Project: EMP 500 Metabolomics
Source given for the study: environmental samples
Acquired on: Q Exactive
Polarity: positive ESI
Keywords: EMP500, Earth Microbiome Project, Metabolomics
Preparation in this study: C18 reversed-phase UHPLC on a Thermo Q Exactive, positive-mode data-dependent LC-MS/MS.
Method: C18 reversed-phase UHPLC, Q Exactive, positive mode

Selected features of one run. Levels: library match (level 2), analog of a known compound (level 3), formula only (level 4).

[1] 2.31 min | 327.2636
strong (>30%): 327.264 [precursor] 89.060 210.149 [C12H20NO2+] 292.226 [C18H30NO2+] 133.086
medium (5-30%): 192.138 310.236 [C18H32NO3+] 164.144 [C11H18N+] 274.216 [C18H28NO+] 86.096 [C5H12N+]
Call: The ion is C18H35N2O3+.

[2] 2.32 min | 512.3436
strong (>30%): 215.139 [C10H19N2O3+] 70.065 [C4H8N+] 86.096 [C5H12N+]
medium (5-30%): 185.128 [C9H17N2O2+] 229.155 [C11H21N2O3+] 157.133 [C8H17N2O+] 120.081 [C8H10N+] 216.142 286.176 [C13H24N3O4+] 72.081 [C4H10N+]
Call: C25H46N5O6+; most likely C25H45N5O6 as [M+H]+. No structure assigned. Class: Polypeptides.

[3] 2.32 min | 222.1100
strong (>30%): 120.081 [C8H10N+] 166.086 [C9H12NO2+]
medium (5-30%): 73.029 [C3H5O2+] 89.060 [C4H9O2+] 222.112 [precursor] 162.055 176.106
weak (<5%): 121.084 175.027 133.086 [C6H13O3+]
Call: The ion is C10H17NNaO3+. Another ion of the same compound would help confirm this.

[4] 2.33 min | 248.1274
strong (>30%): 248.128 [precursor] 230.117 [C14H16NO2+]
medium (5-30%): 220.133 [C13H18NO2+] 202.123 [C13H16NO+] 146.060 [C9H8NO+] 185.133 231.120 188.090
weak (<5%): 83.049 [C5H7O+] 107.085 [C8H11+]
Call: C14H18NO3+; most likely C14H17NO3 as [M+H]+. No structure assigned.

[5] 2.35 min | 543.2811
strong (>30%): 72.081 [C4H10N+] 136.076 [C8H10NO+] 235.144 [C13H19N2O2+] 263.139 [C14H19N2O3+] 86.096 [C5H12N+] 281.149 [C14H21N2O4+] 70.065 [C4H8N+]
medium (5-30%): 229.154 [C11H21N2O3+] 182.081 [C9H12NO3+] 171.149 [C9H19N2O+]
Call: C28H39N4O7+; most likely C28H38N4O7 as [M+H]+. No structure assigned.
Candidates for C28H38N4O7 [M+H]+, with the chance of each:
  CC(C)C(NC(=O)C(N)Cc1ccc(O)cc1)C(=O)NC(C(=O)NC(Cc1ccc(O)cc1)C(=O)O)C(C)C (in silico), p=0.19
  none of these, p=0.81

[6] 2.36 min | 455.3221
strong (>30%): 229.155 [C11H21N2O3+] 86.096 [C5H12N+] 70.065 [C4H8N+]
medium (5-30%): 227.176 [C12H23N2O2+] 199.181 [C11H23N2O+] 183.149 [C10H19N2O+] 116.071 [C5H10NO2+] 72.081 [C4H10N+] 211.144 [C11H19N2O2+] 120.081 [C8H10N+]
Call: The ion is C23H43N4O5+. Class: Polypeptides.

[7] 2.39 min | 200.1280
strong (>30%): 126.091 [C7H12NO+] 200.128 [precursor]
medium (5-30%): 128.951 83.086 [C6H11+] 146.961 55.055 [C4H7+] 158.961 74.097 [C4H12N+] 135.945 153.956
Call: The ion is C10H18NO3+.

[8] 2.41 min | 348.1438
strong (>30%): 295.096 [C18H15O4+]
medium (5-30%): 267.101 [C17H15O3+] 313.105 [C18H17O5+] 249.090 [C17H13O2+] 296.099 130.123 131.126
weak (<5%): 253.086 [C16H13O3+] 221.096 [C16H13O+] 225.091 [C15H13O2+]
Call: C18H22NO6+; most likely C18H18O6 as [M+NH4]+. No structure assigned.
Candidates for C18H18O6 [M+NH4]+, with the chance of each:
  O=C(O)CCc1ccc(O)c(-c2cc(CCC(=O)O)ccc2O)c1, p=0.09
  2,2-bis(3-hydroxyphenyl)hexanedioic acid, O=C(O)CCCC(C(=O)O)(c1cccc(O)c1)c1cccc(O)c1, p=0.04
  O=C(O)CCc1cccc(O)c1-c1c(O)cccc1CCC(=O)O (in silico), p=0.03
  none of these, p=0.84

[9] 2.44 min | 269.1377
strong (>30%): 205.122 [C13H17O2+] 145.101 [C11H13+] 251.128 [C14H19O4+] 173.096 [C12H13O+] 233.117 [C14H17O3+] 159.117 [C12H15+]
medium (5-30%): 215.107 [C14H15O2+] 223.133 [C13H19O3+] 187.112 [C13H15O+] 191.106 [C12H15O2+]
Call: C14H21O5+; most likely C14H20O5 as [M+H]+. No structure assigned.
Candidates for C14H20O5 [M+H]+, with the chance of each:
  CC1CCC2CC(=O)OC3OC4(C)CCC1C23OO4, p=0.40
  CC(=O)C1CCC(C)C2CCC3(C)OOC12C(=O)O3, p=0.19
  Harzianoic acid A, CC(=O)C1CC(C(=O)O)C1(C)CCC=C(C)C(=O)O, p=0.06
  CC1C(=O)OC2OC3(C)CCC4CCCC1C42OO3, p=0.06
  none of these, p=0.29

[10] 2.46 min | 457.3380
strong (>30%): 86.096 [C5H12N+] 185.165 [C10H21N2O+] 213.160 [C11H21N2O2+]
medium (5-30%): 245.186 [C12H25N2O3+] 72.081 [C4H10N+] 177.055 [C10H9O3+] 199.180 [C11H23N2O+] 227.175 [C12H23N2O2+] 70.065 [C4H8N+] 145.028 [C9H5O2+]
Call: C23H45N4O5+; most likely C23H44N4O5 as [M+H]+. No structure assigned.

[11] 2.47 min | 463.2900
strong (>30%): 86.096 [C5H12N+] 120.081 [C8H10N+]
medium (5-30%): 185.128 [C9H17N2O2+] 157.134 [C8H17N2O+] 279.169 [C15H23N2O3+] 191.118 [C11H15N2O+] 70.066 [C4H8N+] 219.112 [C12H15N2O2+] 72.081 [C4H10N+]
weak (<5%): 245.186 [C12H25N2O3+]
Call: C24H39N4O5+; most likely C24H38N4O5 as [M+H]+. No structure assigned. Class: Polypeptides.

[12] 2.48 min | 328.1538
strong (>30%): 132.081 [C9H10N+] 178.086 [C10H12NO2+] 89.060 328.154 [precursor]
medium (5-30%): 282.148 [C18H20NO2+] 133.086 73.029 [C3H5O2+] 130.065 [C9H8N+] 283.175 222.128 [C16H16N+]
Call: C19H22NO4+; most likely C19H21NO4 as [M+H]+. No structure assigned. Class: Carboxylic acids and derivatives.
Candidates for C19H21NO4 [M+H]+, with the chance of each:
  COC(=O)C(CNC(Cc1ccccc1)C(=O)O)c1ccccc1 (in silico), p=0.19
  none of these, p=0.81

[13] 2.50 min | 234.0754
strong (>30%): 188.070 [C11H10NO2+] 188.107 174.055 [C10H8NO2+] 158.060 [C10H8NO+]
medium (5-30%): 145.101 160.076 [C10H10NO+] 189.074 146.060 [C9H8NO+] 147.081 [C10H11O+]
weak (<5%): 86.096
Call: The ion is C12H12NO4+.

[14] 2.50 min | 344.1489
strong (>30%): 308.127 [C19H18NO3+] 266.117 [C17H16NO2+] 326.138 [C19H20NO4+] 89.060
medium (5-30%): 133.086 242.081 [C14H12NO3+] 312.252 282.112 [C17H16NO3+] 344.149 [precursor] 254.211
Call: C19H22NO5+; most likely C19H21NO5 as [M+H]+. No structure assigned.
Candidates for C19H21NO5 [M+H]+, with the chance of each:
  Citridone B, CC(O)C1(C)OC(O)C2(C)c3c(ncc(-c4ccccc4)c3O)OC12, p=0.24
  none of these, p=0.76

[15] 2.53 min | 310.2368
strong (>30%): 310.237 [precursor] 89.060 73.029 [C3H5O2+]
medium (5-30%): 133.086 292.227 [C18H30NO2+] 192.138 [C12H18NO+] 210.149 [C12H20NO2+] 138.128 [C9H16N+] 156.076 292.058
Call: The ion is C18H32NO3+.

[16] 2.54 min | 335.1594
strong (>30%): 285.123 [C16H17N2O3+] 257.129 [C15H17N2O2+] 303.133 [C16H19N2O4+]
medium (5-30%): 243.113 [C14H15N2O2+] 126.091 [C7H12NO+] 257.154 86.096 [C5H12N+] 286.127 229.136 136.076 [C8H10NO+]
Call: Best ion formula, uncertain: C17H23N2O5+.

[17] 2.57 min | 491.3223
strong (>30%): 86.096 [C5H12N+] 120.081 [C8H10N+] 185.165 [C10H21N2O+]
medium (5-30%): 213.160 [C11H21N2O2+] 72.081 [C4H10N+] 279.170 [C15H23N2O3+] 247.144 [C14H19N2O2+] 219.149 [C13H19N2O+] 233.165 [C14H21N2O+] 70.065 [C4H8N+]
Call: C26H43N4O5+; most likely C26H42N4O5 as [M+H]+. No structure assigned. Class: Polypeptides.

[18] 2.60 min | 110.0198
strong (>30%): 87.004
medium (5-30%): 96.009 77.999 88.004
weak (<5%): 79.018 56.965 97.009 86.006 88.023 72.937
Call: No annotation.

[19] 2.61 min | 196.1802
strong (>30%): 196.181 [precursor] 60.056 128.118 [C6H14N3+] 69.070 [C5H9+]
medium (5-30%): 89.060 73.029 113.964 72.056 131.974 149.962
Call: C11H22N3+; most likely C11H21N3 as [M+H]+. No structure assigned. Class: Organonitrogen compounds.
Candidates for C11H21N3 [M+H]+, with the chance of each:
  Pterogynidine, CC(C)=CCNC(=N)NCC=C(C)C, p=0.21
  pterogynine, CC(C)=CCN(CC=C(C)C)C(=N)N, p=0.12
  none of these, p=0.67

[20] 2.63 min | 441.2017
strong (>30%): 177.054 [C10H9O3+ feruloyl acylium]
medium (5-30%): 265.154 [C14H21N2O3+ from *NCCCCNC(=O)C=Cc1ccc(O)c(OC)c1] 145.028 [C9H5O2+]
weak (<5%): 178.058 248.128 [C14H18NO3+ from *CCCCNC(=O)C=Cc1ccc(O)c(OC)c1]
Call: Neutral formula C24H28N2O6 ([M+H]+); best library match Diferuloyl putrescine, SMILES COc1cc(C=CC(=O)NCCCCNC(=O)C=Cc2ccc(O)c(OC)c2)ccc1O. Compound class: Benzenoids > Phenols.

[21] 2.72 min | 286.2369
strong (>30%): 100.112 [C6H14N+]
medium (5-30%): 114.128 [C7H16N+] 286.237 [precursor] 81.070 [C6H9+]
weak (<5%): 228.195 [C13H26NO2+] 86.097 [C5H12N+] 72.081 [C4H10N+] 226.059 83.085 145.101
Call: The ion is C16H32NO3+.

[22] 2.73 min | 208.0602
strong (>30%): 162.055 [C9H8NO2+] 84.960
medium (5-30%): 143.997 102.970 125.986 190.050 [C10H8NO3+]
weak (<5%): 149.060 [C9H9O2+] 120.981 163.059 177.054
Call: C10H10NO4+; most likely C10H9NO4 as [M+H]+. No structure assigned.
Candidates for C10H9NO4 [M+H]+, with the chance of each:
  2-(6-hydroxy-2-oxo-1,3-dihydroindol-3-yl)acetic acid, O=C(O)CC1C(=O)Nc2cc(O)ccc21, p=0.09
  2-(7-hydroxy-2-oxo-1,3-dihydroindol-3-yl)acetic acid, O=C(O)CC1C(=O)Nc2c(O)cccc21, p=0.06
  2-(5-hydroxy-2-oxo-1,3-dihydroindol-3-yl)acetic acid, O=C(O)CC1C(=O)Nc2ccc(O)cc21 (in silico), p=0.04
  2-(5,6-dihydroxy-1H-indol-3-yl)acetic acid, O=C(O)Cc1c[nH]c2cc(O)c(O)cc12, p=0.03
  none of these, p=0.78

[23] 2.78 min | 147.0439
strong (>30%): 119.049 [C8H7O+] 147.044 [precursor] 91.054 [C7H7+]
medium (5-30%): 123.964 124.015 120.052
weak (<5%): 84.081 118.065 130.086 65.039
Call: The ion is C9H7O2+. May be an in-source fragment.

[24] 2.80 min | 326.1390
strong (>30%): 226.050 [C13H8NO3+] 135.080 [C9H11O+] 308.125 280.132 [C18H18NO2+]
medium (5-30%): 326.138 [precursor] 200.070 [C12H10NO2+] 294.242 266.117 [C17H16NO2+] 308.220 290.210
Call: The ion is C19H20NO4+.
Candidates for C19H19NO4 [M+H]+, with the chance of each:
  CC=C1COC(O)C2(C)c3c([nH]cc(-c4ccccc4)c3=O)OC12, p=0.15
  none of these, p=0.85

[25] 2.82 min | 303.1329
strong (>30%): 303.134 [precursor] 285.123 [C16H17N2O3+] 239.119 [C15H15N2O+]
medium (5-30%): 257.129 [C15H17N2O2+] 137.060 [C8H9O2+] 86.096 [C5H12N+] 174.055 [C10H8NO2+] 286.125 84.081 [C5H10N+] 285.185
Call: C16H19N2O4+; most likely C16H18N2O4 as [M+H]+. No structure assigned.

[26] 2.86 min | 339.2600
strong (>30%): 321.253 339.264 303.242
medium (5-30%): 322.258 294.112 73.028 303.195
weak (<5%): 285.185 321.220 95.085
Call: No confident match or formula.

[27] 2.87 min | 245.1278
strong (>30%): 245.129 [precursor]
medium (5-30%): 227.118 [C14H15N2O+] 199.124 [C13H15N2+] 86.096 [C5H12N+] 228.011 172.048
weak (<5%): 228.122 217.134 [C13H17N2O+] 185.108 [C12H13N2+] 201.139 [C13H17N2+]
Call: The ion is C14H17N2O2+.

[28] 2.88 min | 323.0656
strong (>30%): 295.071 [C16H11N2O4+] 323.066 [precursor]
medium (5-30%): 205.076 [C14H9N2+] 249.066 [C15H9N2O2+] 296.074 277.060 [C16H9N2O3+] 233.071 [C15H9N2O+] 221.071 [C14H9N2O+]
weak (<5%): 192.174
Call: C17H11N2O5+; most likely C17H10N2O5 as [M+H]+. No structure assigned.
Candidates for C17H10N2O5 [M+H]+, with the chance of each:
  O=C(O)c1cc2c([nH]c3ccccc32)c(-c2ccc(C(=O)O)o2)n1 (in silico), p=0.11
  O=C(O)c1cc2[nH]c3ccccc3c2c(-c2ccc(C(=O)O)o2)n1, p=0.04
  none of these, p=0.85

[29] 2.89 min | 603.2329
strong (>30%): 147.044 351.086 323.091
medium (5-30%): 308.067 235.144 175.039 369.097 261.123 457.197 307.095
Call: Unknown.

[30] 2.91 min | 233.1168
strong (>30%): 233.116 [precursor] 145.101 [C11H13+] 215.107 [C14H15O2+] 173.096 [C12H13O+] 189.128 [C13H17O+] 159.117 [C12H15+] 187.112 [C13H15O+] 149.024 [C8H5O3+] 205.122 [C13H17O2+]
medium (5-30%): 131.085 [C10H11+]
Call: The ion is C14H17O3+.
